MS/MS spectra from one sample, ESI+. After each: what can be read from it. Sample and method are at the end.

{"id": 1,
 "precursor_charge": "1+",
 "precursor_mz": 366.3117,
 "peak_list": [[114.0662, 57, "C4H8N3O+"], [238.2539, 3], [277.2641, 18, "C18H33N2+ loss of C3H7NO2"], [278.2676, 3], [320.3070, 4, "C20H38N3+ loss of CH2O2"], [322.2849, 6, "C19H36N3O+ loss of C2H4O"], [348.3015, 100, "C21H38N3O+ loss of H2O"], [349.3042, 22], [366.3113, 85, "C21H40N3O2+ precursor"]]}
ID: Likely formula C21H39N3O2 ([M+H]+, ion C21H40N3O2+). RT 7.3 min.

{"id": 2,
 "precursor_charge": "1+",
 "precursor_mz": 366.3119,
 "peak_list": [[114.0661, 62, "C4H8N3O+"], [115.0693, 3], [277.2635, 16, "C18H33N2+ loss of C3H7NO2"], [278.2666, 5], [320.3055, 5, "C20H38N3+ loss of CH2O2"], [322.2868, 7], [348.3013, 100, "C21H38N3O+ loss of H2O"], [349.3042, 20], [366.3116, 96, "C21H40N3O2+ precursor"]]}
ID: Likely formula C21H39N3O2 ([M+H]+, ion C21H40N3O2+). RT 7.3 min.

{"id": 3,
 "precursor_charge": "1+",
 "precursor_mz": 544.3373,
 "peak_list": [[86.0951, 8], [104.1061, 29, "C5H14NO+"], [125.0003, 3], [140.0691, 4], [146.9821, 19, "C2H5NaO4P+"], [176.9901, 3], [184.0734, 100], [185.0776, 5], [339.2896, 21, "C21H39O3+"], [340.2886, 3], [485.2652, 71, "C23H43NaO7P+ loss of C3H9N"], [486.2658, 21], [544.3337, 15, "C26H52NNaO7P+ precursor"]]}
ID: Ion formula C26H52NNaO7P+; adduct and structure open. Likely class: Glycerophospholipids. RT 7.4 min.

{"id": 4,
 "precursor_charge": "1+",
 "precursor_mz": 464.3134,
 "peak_list": [[84.0801, 4], [98.9826, 3], [155.0089, 8], [184.0729, 5], [292.2990, 100, "C20H38N+ loss of C3H9O6P"], [293.3017, 32], [294.3046, 4], [310.3076, 25], [311.3145, 7], [390.2796, 6], [446.3003, 8], [464.3156, 7, "C23H47NO6P+ precursor"]]}
ID: Lipid LPE O-18:2 (C23H46NO6P, [M+H]+), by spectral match. RT 7.4 min.

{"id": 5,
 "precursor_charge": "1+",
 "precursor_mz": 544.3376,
 "peak_list": [[85.0290, 5, "C4H5O2+"], [86.0973, 8, "C5H12N+"], [104.1065, 39, "C5H14NO+"], [125.0007, 13], [146.9820, 31, "C2H5NaO4P+"], [184.0729, 100], [215.1288, 4], [281.2438, 7], [339.2927, 13, "C24H37N+•"], [483.2566, 5], [485.2649, 71, "C23H43NaO7P+ loss of C3H9N"], [486.2653, 17], [486.3048, 7], [544.3378, 21, "C26H52NNaO7P+ precursor"]]}
ID: Ion formula C26H52NNaO7P+; adduct and structure open. Likely class: Glycerophospholipids. RT 7.4 min.

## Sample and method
Source given for the study: food metagenome
MS platform: maXis
Run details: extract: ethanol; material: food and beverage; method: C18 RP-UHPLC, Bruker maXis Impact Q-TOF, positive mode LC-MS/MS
Dataset: Global Foodomics dataset 3500
Tags: food
Accession: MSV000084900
